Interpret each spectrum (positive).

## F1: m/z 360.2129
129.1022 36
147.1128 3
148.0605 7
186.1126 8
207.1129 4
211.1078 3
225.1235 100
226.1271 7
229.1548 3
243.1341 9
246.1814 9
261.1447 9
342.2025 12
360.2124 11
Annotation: C16H30N3O6+; most likely C16H29N3O6 as [M+H]+. No structure assigned. Estimated probability 0.99. Observed at 1.6 min.
Peak formulas, by exact mass: 360.2124: C16H30N3O6+ precursor; 342.2025: C16H28N3O5+ (H2O lost); 261.1447: C11H21N2O5+ (C5H9NO lost); 246.1814: C11H24N3O3+; 243.1341: C11H19N2O4+; 225.1235: C11H17N2O3+; 186.1126: C9H16NO3+; 148.0605: C5H10NO4+

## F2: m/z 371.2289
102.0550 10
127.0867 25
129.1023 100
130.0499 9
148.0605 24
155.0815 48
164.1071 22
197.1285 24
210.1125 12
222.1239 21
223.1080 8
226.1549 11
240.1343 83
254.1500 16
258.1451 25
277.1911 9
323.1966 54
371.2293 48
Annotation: Ion formula C17H31N4O5+; adduct and structure open. Estimated probability 1.00. Observed at 1.7 min.
Peak formulas, by exact mass: 371.2293: C17H31N4O5+ precursor; 277.1911: C16H25N2O2+ (CH6N2O3 lost); 258.1451: C11H20N3O4+; 254.1500: C12H20N3O3+; 240.1343: C11H18N3O3+; 226.1549: C11H20N3O2+; 223.1080: C11H15N2O3+; 222.1239: C11H16N3O2+; 210.1125: C11H16NO3+; 197.1285: C10H17N2O2+; 164.1071: C10H14NO+; 155.0815: C7H11N2O2+; 148.0605: C5H10NO4+; 130.0499: C5H8NO3+; 127.0867: C6H11N2O+; 102.0550: C4H8NO2+

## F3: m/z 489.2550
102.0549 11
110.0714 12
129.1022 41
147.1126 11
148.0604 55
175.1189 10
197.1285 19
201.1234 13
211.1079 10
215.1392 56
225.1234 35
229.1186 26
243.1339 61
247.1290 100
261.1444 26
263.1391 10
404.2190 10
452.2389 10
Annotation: C21H37N4O9+; most likely C21H36N4O9 as [M+H]+. No structure assigned. Class: Polypeptides. Estimated probability 0.97. Observed at 1.4 min.
Peak formulas, by exact mass: 263.1391: C14H19N2O3+; 261.1444: C11H21N2O5+; 247.1290: C10H19N2O5+; 243.1339: C11H19N2O4+; 229.1186: C10H17N2O4+; 225.1234: C11H17N2O3+; 215.1392: C10H19N2O3+; 211.1079: C10H15N2O3+; 201.1234: C9H17N2O3+; 197.1285: C10H17N2O2+; 175.1189: C6H15N4O2+; 148.0604: C5H10NO4+; 147.1126: C6H15N2O2+; 110.0714: C5H8N3+; 102.0549: C4H8NO2+

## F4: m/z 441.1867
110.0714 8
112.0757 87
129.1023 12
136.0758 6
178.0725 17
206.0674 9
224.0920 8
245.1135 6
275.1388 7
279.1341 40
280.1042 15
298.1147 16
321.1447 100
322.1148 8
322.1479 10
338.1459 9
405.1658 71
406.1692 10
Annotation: C20H29N2O9+; most likely C20H28N2O9 as [M+H]+. No structure assigned. Class: Carboxylic acids and derivatives. Estimated probability 0.95. Observed at 1.6 min.
Peak formulas, by exact mass: 405.1658: C20H25N2O7+ (2 H2O lost); 338.1459: C13H24NO9+; 321.1447: C16H21N2O5+; 279.1341: C14H19N2O4+; 275.1388: C15H19N2O3+; 245.1135: C10H17N2O5+; 224.0920: C11H14NO4+; 136.0758: C8H10NO+; 112.0757: C6H10NO+

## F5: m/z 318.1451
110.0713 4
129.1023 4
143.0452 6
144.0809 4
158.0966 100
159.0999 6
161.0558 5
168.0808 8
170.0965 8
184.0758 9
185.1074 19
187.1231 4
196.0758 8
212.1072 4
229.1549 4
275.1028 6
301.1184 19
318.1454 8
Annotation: C16H20N3O4+; most likely C16H19N3O4 as [M+H]+. No structure assigned. Class: Harmala alkaloids. Estimated probability 0.99. Observed at 1.6 min.
Candidates for C16H19N3O4 [M+H]+, with the chance of each: CC1NC(C(=O)NC(CO)C(=O)O)Cc2c1[nH]c1ccccc21 (in silico), p=0.14; not listed, p=0.86
Peak formulas, by exact mass: 318.1454: C16H20N3O4+ precursor; 301.1184: C16H17N2O4+ (NH3 lost); 275.1028: C14H15N2O4+ (C2H5N lost); 196.0758: C13H10NO+; 185.1074: C12H13N2+; 184.0758: C12H10NO+; 170.0965: C12H12N+; 168.0808: C12H10N+; 161.0558: C5H9N2O4+; 158.0966: C11H12N+; 144.0809: C10H10N+; 143.0452: C5H7N2O3+; 110.0713: C5H8N3+

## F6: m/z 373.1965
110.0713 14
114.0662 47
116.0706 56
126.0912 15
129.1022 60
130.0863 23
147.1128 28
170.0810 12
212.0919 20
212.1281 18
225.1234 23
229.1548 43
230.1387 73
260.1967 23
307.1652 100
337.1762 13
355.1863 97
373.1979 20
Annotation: Ion formula C17H29N2O7+; adduct and structure open. Class: Carboxylic acids and derivatives. Estimated probability 0.97. Observed at 1.4 min.
Peak formulas, by exact mass: 373.1979: C17H29N2O7+ precursor; 355.1863: C17H27N2O6+ (H2O lost); 337.1762: C17H25N2O5+ (2 H2O lost); 307.1652: C16H23N2O4+ (CH6O3 lost); 230.1387: C11H20NO4+; 229.1548: C11H21N2O3+; 225.1234: C11H17N2O3+; 212.1281: C11H18NO3+; 212.0919: C10H14NO4+; 170.0810: C8H12NO3+; 147.1128: C6H15N2O2+; 130.0863: C6H12NO2+; 126.0912: C7H12NO+; 116.0706: C5H10NO2+

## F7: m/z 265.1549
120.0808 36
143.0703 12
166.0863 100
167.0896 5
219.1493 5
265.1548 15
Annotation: Ion formula C14H21N2O3+; adduct and structure open. Class: Carboxylic acids and derivatives. Estimated probability 1.00. Observed at 1.8 min.
Peak formulas, by exact mass: 265.1548: C14H21N2O3+ precursor; 219.1493: C13H19N2O+ (CH2O2 lost); 166.0863: C9H12NO2+ (C5H9NO lost); 143.0703: C7H11O3+

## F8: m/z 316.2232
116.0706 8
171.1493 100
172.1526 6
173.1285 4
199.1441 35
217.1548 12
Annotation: C15H30N3O4+; most likely C15H29N3O4 as [M+H]+. No structure assigned. Estimated probability 1.00. Observed at 1.6 min.
Candidates for C15H29N3O4 [M+H]+, with the chance of each: CC(C)C(N)C(=O)NC(C(=O)NC(C(=O)O)C(C)C)C(C)C, p=0.46; not listed, p=0.54
Peak formulas, by exact mass: 217.1548: C10H21N2O3+ (C5H9NO lost); 199.1441: C10H19N2O2+; 173.1285: C8H17N2O2+; 171.1493: C9H19N2O+; 116.0706: C5H10NO2+

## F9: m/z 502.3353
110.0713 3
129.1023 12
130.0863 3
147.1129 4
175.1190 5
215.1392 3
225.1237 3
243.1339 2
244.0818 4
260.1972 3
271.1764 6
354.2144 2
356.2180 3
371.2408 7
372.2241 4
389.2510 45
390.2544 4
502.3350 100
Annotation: C22H44N7O6+; most likely C22H43N7O6 as [M+H]+. No structure assigned. Estimated probability 0.97. Observed at 1.5 min.
Peak formulas, by exact mass: 502.3350: C22H44N7O6+ precursor; 389.2510: C16H33N6O5+; 372.2241: C16H30N5O5+; 371.2408: C16H31N6O4+; 356.2180: C17H30N3O5+; 354.2144: C16H28N5O4+; 271.1764: C12H23N4O3+; 260.1972: C12H26N3O3+; 244.0818: C10H14NO6+; 243.1339: C11H19N2O4+; 225.1237: C11H17N2O3+; 215.1392: C10H19N2O3+; 175.1190: C6H15N4O2+; 147.1129: C6H15N2O2+; 130.0863: C6H12NO2+; 110.0713: C5H8N3+

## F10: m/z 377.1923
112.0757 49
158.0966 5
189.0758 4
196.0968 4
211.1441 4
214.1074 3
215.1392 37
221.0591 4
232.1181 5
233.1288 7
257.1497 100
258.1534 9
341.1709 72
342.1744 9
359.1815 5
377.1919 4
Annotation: C16H29N2O8+; most likely C16H28N2O8 as [M+H]+. No structure assigned. Estimated probability 0.77. Observed at 1.8 min.
Peak formulas, by exact mass: 377.1919: C16H29N2O8+ precursor; 359.1815: C16H27N2O7+ (H2O lost); 341.1709: C16H25N2O6+ (2 H2O lost); 257.1497: C12H21N2O4+; 233.1288: C13H17N2O2+; 232.1181: C10H18NO5+; 215.1392: C10H19N2O3+; 211.1441: C11H19N2O2+; 189.0758: C8H13O5+; 158.0966: C11H12N+; 112.0757: C6H10NO+

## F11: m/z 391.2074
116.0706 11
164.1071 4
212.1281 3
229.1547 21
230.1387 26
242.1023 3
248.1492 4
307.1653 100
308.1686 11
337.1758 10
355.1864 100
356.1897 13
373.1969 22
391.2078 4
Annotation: C17H31N2O8+; most likely C17H30N2O8 as [M+H]+. No structure assigned. Class: Carboxylic acids and derivatives. Estimated probability 0.97. Observed at 1.4 min.
Candidates for C17H30N2O8 [M+H]+, with the chance of each: CC(C)CC(NCC(=O)C(O)C(O)C(O)CO)C(=O)N1CCCC1C(=O)O (in silico), p=0.15; not listed, p=0.85
Peak formulas, by exact mass: 391.2078: C17H31N2O8+ precursor; 373.1969: C17H29N2O7+ (H2O lost); 355.1864: C17H27N2O6+ (2 H2O lost); 337.1758: C17H25N2O5+ (3 H2O lost); 307.1653: C16H23N2O4+ (CH8O4 lost); 248.1492: C11H22NO5+; 230.1387: C11H20NO4+; 229.1547: C11H21N2O3+; 116.0706: C5H10NO2+

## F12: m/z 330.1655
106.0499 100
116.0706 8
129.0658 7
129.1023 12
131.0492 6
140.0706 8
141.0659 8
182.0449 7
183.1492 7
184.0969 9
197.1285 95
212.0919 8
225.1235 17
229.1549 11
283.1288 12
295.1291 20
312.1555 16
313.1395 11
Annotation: C14H24N3O6+; most likely C14H23N3O6 as [M+H]+. No structure assigned. Estimated probability 0.84. Observed at 1.4 min.
Peak formulas, by exact mass: 313.1395: C14H21N2O6+ (NH3 lost); 312.1555: C14H22N3O5+ (H2O lost); 295.1291: C14H19N2O5+ (H2O + NH3 lost); 283.1288: C13H19N2O5+ (CH5NO lost); 229.1549: C11H21N2O3+; 225.1235: C11H17N2O3+; 212.0919: C10H14NO4+; 197.1285: C10H17N2O2+; 184.0969: C9H14NO3+; 183.1492: C10H19N2O+; 182.0449: C8H8NO4+; 141.0659: C6H9N2O2+; 140.0706: C7H10NO2+; 131.0492: C9H7O+; 129.0658: C5H9N2O2+; 116.0706: C5H10NO2+; 106.0499: C3H8NO3+

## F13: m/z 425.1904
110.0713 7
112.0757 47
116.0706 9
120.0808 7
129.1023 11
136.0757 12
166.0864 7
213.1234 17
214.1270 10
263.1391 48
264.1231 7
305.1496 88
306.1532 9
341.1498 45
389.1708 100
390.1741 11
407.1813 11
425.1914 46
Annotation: C20H29N2O8+; most likely C20H28N2O8 as [M+H]+. No structure assigned. Class: Carboxylic acids and derivatives. Estimated probability 0.97. Observed at 1.9 min.
Peak formulas, by exact mass: 425.1914: C20H29N2O8+ precursor; 407.1813: C20H27N2O7+ (H2O lost); 389.1708: C20H25N2O6+ (2 H2O lost); 341.1498: C19H21N2O4+ (CH8O4 lost); 305.1496: C16H21N2O4+; 264.1231: C14H18NO4+; 263.1391: C14H19N2O3+; 213.1234: C10H17N2O3+; 166.0864: C9H12NO2+; 136.0757: C8H10NO+; 116.0706: C5H10NO2+; 112.0757: C6H10NO+

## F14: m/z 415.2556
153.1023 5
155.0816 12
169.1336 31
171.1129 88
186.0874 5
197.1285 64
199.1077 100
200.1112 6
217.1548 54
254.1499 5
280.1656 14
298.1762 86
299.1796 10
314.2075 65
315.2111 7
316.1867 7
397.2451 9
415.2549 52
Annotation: C19H35N4O6+; most likely C19H34N4O6 as [M+H]+. No structure assigned. Class: Polypeptides. Estimated probability 1.00. Observed at 1.8 min.
Candidates for C19H34N4O6 [M+H]+, with the chance of each: CC(C)C(NC(=O)C(NC(=O)C1CCCN1C(=O)C(N)C(C)O)C(C)C)C(=O)O (in silico), p=0.18; not listed, p=0.82
Peak formulas, by exact mass: 415.2549: C19H35N4O6+ precursor; 397.2451: C19H33N4O5+ (H2O lost); 316.1867: C14H26N3O5+ (C5H9NO lost); 314.2075: C15H28N3O4+; 298.1762: C14H24N3O4+; 280.1656: C14H22N3O3+; 254.1499: C12H20N3O3+; 217.1548: C10H21N2O3+; 199.1077: C9H15N2O3+; 197.1285: C10H17N2O2+; 186.0874: C7H12N3O3+; 171.1129: C8H15N2O2+; 169.1336: C9H17N2O+; 155.0816: C7H11N2O2+; 153.1023: C8H13N2O+

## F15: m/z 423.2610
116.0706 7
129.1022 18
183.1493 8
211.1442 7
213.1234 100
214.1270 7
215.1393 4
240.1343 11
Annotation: C21H35N4O5+; most likely C21H34N4O5 as [M+H]+. No structure assigned. Class: Polypeptides. Estimated probability 0.99. Observed at 1.8 min.
Peak formulas, by exact mass: 240.1343: C11H18N3O3+; 215.1393: C10H19N2O3+; 213.1234: C10H17N2O3+; 211.1442: C11H19N2O2+; 183.1493: C10H19N2O+; 116.0706: C5H10NO2+

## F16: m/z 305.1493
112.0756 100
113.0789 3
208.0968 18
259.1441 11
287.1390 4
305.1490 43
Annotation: Ion formula C16H21N2O4+; adduct and structure open. Class: Carboxylic acids and derivatives. Possibly formed in the source. Estimated probability 0.98. Observed at 2.1 min.
Peak formulas, by exact mass: 305.1490: C16H21N2O4+ precursor; 287.1390: C16H19N2O3+ (H2O lost); 259.1441: C15H19N2O2+ (CH2O2 lost); 208.0968: C11H14NO3+ (C5H7NO lost); 112.0756: C6H10NO+

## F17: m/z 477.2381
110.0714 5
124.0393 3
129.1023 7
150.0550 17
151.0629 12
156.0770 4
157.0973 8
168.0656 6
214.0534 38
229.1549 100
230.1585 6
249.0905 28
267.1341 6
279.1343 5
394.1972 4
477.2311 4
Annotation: C20H37N4O7S+; most likely C20H36N4O7S as [M+H]+. No structure assigned. Class: Polypeptides. Estimated probability 0.91. Observed at 1.6 min.
Candidates for C20H36N4O7S [M+H]+, with the chance of each: CCC(C)C(NC(=O)C1CCCN1C(=O)C(CCS(C)=O)NC(=O)C(N)C(C)O)C(=O)O (in silico), p=0.08; CC(C)CC(NC(=O)C1CCCN1C(=O)C(CCS(C)=O)NC(=O)C(N)C(C)O)C(=O)O (in silico), p=0.03; not listed, p=0.89
Peak formulas, by exact mass: 279.1343: C14H19N2O4+; 267.1341: C13H19N2O4+; 229.1549: C11H21N2O3+; 214.0534: C9H12NO3S+; 168.0656: C8H10NO3+; 157.0973: C7H13N2O2+; 151.0629: C8H9NO2+•; 150.0550: C8H8NO2+; 110.0714: C5H8N3+

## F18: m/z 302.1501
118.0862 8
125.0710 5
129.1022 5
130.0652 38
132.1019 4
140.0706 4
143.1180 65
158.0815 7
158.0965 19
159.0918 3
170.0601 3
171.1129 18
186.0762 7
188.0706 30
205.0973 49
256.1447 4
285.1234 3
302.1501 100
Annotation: C16H20N3O3+; most likely C16H19N3O3 as [M+H]+. No structure assigned. Estimated probability 0.98. Observed at 1.9 min.
Candidates for C16H19N3O3 [M+H]+, with the chance of each: prolyltryptophan, O=C(O)C(Cc1c[nH]c2ccccc12)NC(=O)C1CCCN1, p=0.22; not listed, p=0.78
Peak formulas, by exact mass: 302.1501: C16H20N3O3+ precursor; 285.1234: C16H17N2O3+ (NH3 lost); 256.1447: C15H18N3O+ (CH2O2 lost); 205.0973: C11H13N2O2+ (C5H7NO lost); 188.0706: C11H10NO2+; 171.1129: C8H15N2O2+; 170.0601: C11H8NO+; 159.0918: C10H11N2+; 158.0965: C11H12N+; 158.0815: C7H12NO3+; 143.1180: C7H15N2O+; 140.0706: C7H10NO2+; 132.1019: C6H14NO2+; 130.0652: C9H8N+; 125.0710: C6H9N2O+; 118.0862: C5H12NO2+

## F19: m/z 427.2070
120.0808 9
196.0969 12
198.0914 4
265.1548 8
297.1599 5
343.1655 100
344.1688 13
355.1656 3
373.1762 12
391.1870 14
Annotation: C20H31N2O8+; most likely C20H30N2O8 as [M+H]+. No structure assigned. Estimated probability 0.95. Observed at 1.6 min.
Peak formulas, by exact mass: 391.1870: C20H27N2O6+ (2 H2O lost); 373.1762: C20H25N2O5+ (3 H2O lost); 343.1655: C19H23N2O4+ (CH8O4 lost); 297.1599: C18H21N2O2+; 265.1548: C14H21N2O3+; 198.0914: C13H12NO+; 196.0969: C10H14NO3+

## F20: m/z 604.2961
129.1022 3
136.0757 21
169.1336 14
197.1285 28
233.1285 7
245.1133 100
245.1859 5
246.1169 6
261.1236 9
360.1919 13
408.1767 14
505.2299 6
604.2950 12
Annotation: C29H42N5O9+; most likely C29H41N5O9 as [M+H]+. No structure assigned. Class: Polypeptides. Estimated probability 1.00. Observed at 2.1 min.
Candidates for C29H41N5O9 [M+H]+, with the chance of each: CC(C)C(N)C(=O)N1CCCC1C(=O)NC(Cc1ccc(O)cc1)C(=O)N1CCCC1C(=O)NC(CCC(=O)O)C(=O)O (in silico), p=0.22; not listed, p=0.78
Peak formulas, by exact mass: 604.2950: C29H42N5O9+ precursor; 505.2299: C24H33N4O8+ (C5H9NO lost); 408.1767: C19H26N3O7+; 360.1919: C19H26N3O4+; 261.1236: C14H17N2O3+; 245.1859: C12H25N2O3+; 245.1133: C10H17N2O5+; 233.1285: C13H17N2O2+; 197.1285: C10H17N2O2+; 169.1336: C9H17N2O+; 136.0757: C8H10NO+

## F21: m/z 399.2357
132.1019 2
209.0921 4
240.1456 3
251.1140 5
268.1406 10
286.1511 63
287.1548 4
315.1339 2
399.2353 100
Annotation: C17H31N6O5+; most likely C17H30N6O5 as [M+H]+. No structure assigned. Estimated probability 0.97. Observed at 1.7 min.
Peak formulas, by exact mass: 399.2353: C17H31N6O5+ precursor; 286.1511: C11H20N5O4+; 268.1406: C11H18N5O3+; 251.1140: C11H15N4O3+; 240.1456: C10H18N5O2+; 209.0921: C10H13N2O3+

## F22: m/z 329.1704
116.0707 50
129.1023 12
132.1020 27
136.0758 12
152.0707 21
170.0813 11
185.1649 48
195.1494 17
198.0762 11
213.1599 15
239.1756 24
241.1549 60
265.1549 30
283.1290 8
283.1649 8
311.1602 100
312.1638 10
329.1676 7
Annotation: C15H25N2O6+; most likely C15H24N2O6 as [M+H]+. No structure assigned. Estimated probability 0.99. Observed at 1.8 min.
Peak formulas, by exact mass: 329.1676: C15H25N2O6+ precursor; 311.1602: C15H23N2O5+ (H2O lost); 283.1649: C14H23N2O4+ (CH2O2 lost); 283.1290: C13H19N2O5+ (C2H6O lost); 265.1549: C14H21N2O3+ (CH2O2 + H2O lost); 241.1549: C12H21N2O3+ (C3H4O3 lost); 239.1756: C13H23N2O2+ (C2H2O4 lost); 213.1599: C11H21N2O2+; 198.0762: C9H12NO4+; 195.1494: C11H19N2O+; 185.1649: C10H21N2O+; 170.0813: C8H12NO3+; 152.0707: C8H10NO2+; 136.0758: C8H10NO+; 132.1020: C6H14NO2+; 116.0707: C5H10NO2+

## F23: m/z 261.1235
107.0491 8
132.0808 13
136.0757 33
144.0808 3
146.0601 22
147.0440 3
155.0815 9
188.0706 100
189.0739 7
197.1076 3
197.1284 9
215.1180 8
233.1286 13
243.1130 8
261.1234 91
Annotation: Ion formula C14H17N2O3+; adduct and structure open. Class: Indoles and derivatives. Estimated probability 1.00. Observed at 1.5 min.
Peak formulas, by exact mass: 261.1234: C14H17N2O3+ precursor; 243.1130: C14H15N2O2+ (H2O lost); 233.1286: C13H17N2O2+ (CO lost); 215.1180: C13H15N2O+ (CH2O2 lost); 188.0706: C11H10NO2+ (C3H7NO lost); 155.0815: C7H11N2O2+; 146.0601: C9H8NO+; 136.0757: C8H10NO+; 132.0808: C9H10N+; 107.0491: C7H7O+

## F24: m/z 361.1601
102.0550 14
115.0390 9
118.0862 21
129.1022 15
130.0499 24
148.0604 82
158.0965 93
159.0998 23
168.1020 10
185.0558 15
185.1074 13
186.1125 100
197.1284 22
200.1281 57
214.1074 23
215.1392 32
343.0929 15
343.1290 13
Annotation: C15H25N2O8+; most likely C15H24N2O8 as [M+H]+. No structure assigned. Class: Carboxylic acids and derivatives. Estimated probability 0.98. Observed at 2.0 min.
Peak formulas, by exact mass: 215.1392: C10H19N2O3+; 214.1074: C10H16NO4+; 200.1281: C10H18NO3+; 197.1284: C10H17N2O2+; 186.1125: C9H16NO3+; 185.1074: C12H13N2+; 185.0558: C7H9N2O4+; 168.1020: C9H14NO2+; 158.0965: C11H12N+; 148.0604: C5H10NO4+; 130.0499: C5H8NO3+; 118.0862: C5H12NO2+; 115.0390: C5H7O3+; 102.0550: C4H8NO2+

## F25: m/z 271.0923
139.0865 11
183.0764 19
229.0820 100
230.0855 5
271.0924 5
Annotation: C11H15N2O6+; most likely C11H14N2O6 as [M+H]+. No structure assigned. Class: Carboxylic acids and derivatives. Estimated probability 0.89. Observed at 1.6 min.
Peak formulas, by exact mass: 271.0924: C11H15N2O6+ precursor; 229.0820: C9H13N2O5+ (C2H2O lost); 183.0764: C8H11N2O3+ (C3H4O3 lost); 139.0865: C7H11N2O+

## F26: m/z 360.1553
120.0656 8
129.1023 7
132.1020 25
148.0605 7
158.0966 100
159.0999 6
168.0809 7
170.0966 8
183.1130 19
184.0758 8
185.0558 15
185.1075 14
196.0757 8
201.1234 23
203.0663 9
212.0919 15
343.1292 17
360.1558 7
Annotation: C18H22N3O5+; most likely C18H21N3O5 as [M+H]+. No structure assigned. Estimated probability 0.95. Observed at 1.9 min.
Candidates for C18H21N3O5 [M+H]+, with the chance of each: CC1NC(C(=O)NC(CCC(=O)O)C(=O)O)Cc2c1[nH]c1ccccc21 (in silico), p=0.14; not listed, p=0.86
Peak formulas, by exact mass: 360.1558: C18H22N3O5+ precursor; 343.1292: C18H19N2O5+ (NH3 lost); 212.0919: C10H14NO4+; 203.0663: C7H11N2O5+; 201.1234: C9H17N2O3+; 196.0757: C13H10NO+; 185.1075: C12H13N2+; 185.0558: C7H9N2O4+; 184.0758: C12H10NO+; 183.1130: C9H15N2O2+; 170.0966: C12H12N+; 168.0809: C12H10N+; 158.0966: C11H12N+; 148.0605: C5H10NO4+; 132.1020: C6H14NO2+

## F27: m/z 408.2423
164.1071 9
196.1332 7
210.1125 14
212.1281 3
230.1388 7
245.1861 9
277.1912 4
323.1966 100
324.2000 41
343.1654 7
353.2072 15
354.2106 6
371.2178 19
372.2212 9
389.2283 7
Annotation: Not annotated. Observed at 1.7 min.

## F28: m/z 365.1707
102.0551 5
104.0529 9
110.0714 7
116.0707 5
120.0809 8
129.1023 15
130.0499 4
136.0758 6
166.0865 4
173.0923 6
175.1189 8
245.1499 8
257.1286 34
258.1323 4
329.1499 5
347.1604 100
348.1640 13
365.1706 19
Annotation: C18H25N2O6+; most likely C18H24N2O6 as [M+H]+. No structure assigned. Estimated probability 0.84. Observed at 1.7 min.
Peak formulas, by exact mass: 365.1706: C18H25N2O6+ precursor; 347.1604: C18H23N2O5+ (H2O lost); 329.1499: C18H21N2O4+ (2 H2O lost); 257.1286: C15H17N2O2+; 245.1499: C11H21N2O4+; 173.0923: C7H13N2O3+; 136.0758: C8H10NO+; 130.0499: C5H8NO3+; 116.0707: C5H10NO2+; 102.0551: C4H8NO2+

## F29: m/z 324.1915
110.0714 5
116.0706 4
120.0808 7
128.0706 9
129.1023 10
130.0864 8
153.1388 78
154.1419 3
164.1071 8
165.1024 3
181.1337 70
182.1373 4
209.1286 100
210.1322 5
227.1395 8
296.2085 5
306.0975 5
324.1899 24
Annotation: C16H26N3O4+; most likely C16H25N3O4 as [M+H]+. No structure assigned. Class: Carboxylic acids and derivatives. Estimated probability 0.96. Observed at 2.0 min.
Peak formulas, by exact mass: 324.1899: C16H26N3O4+ precursor; 227.1395: C11H19N2O3+ (C5H7NO lost); 209.1286: C11H17N2O2+; 181.1337: C10H17N2O+; 164.1071: C10H14NO+; 153.1388: C9H17N2+; 130.0864: C6H12NO2+; 128.0706: C6H10NO2+; 110.0714: C5H8N3+

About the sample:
Organism: Bacillus sp. YR335
MS platform: Q Exactive
Medium: R2A
Strain: Bacillus sp. YR335
Material: culture supernatant
Extract: methanol-water (1:1)
Method: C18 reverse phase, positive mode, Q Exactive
Dataset: Populus trees 153 microbial isolates
Repository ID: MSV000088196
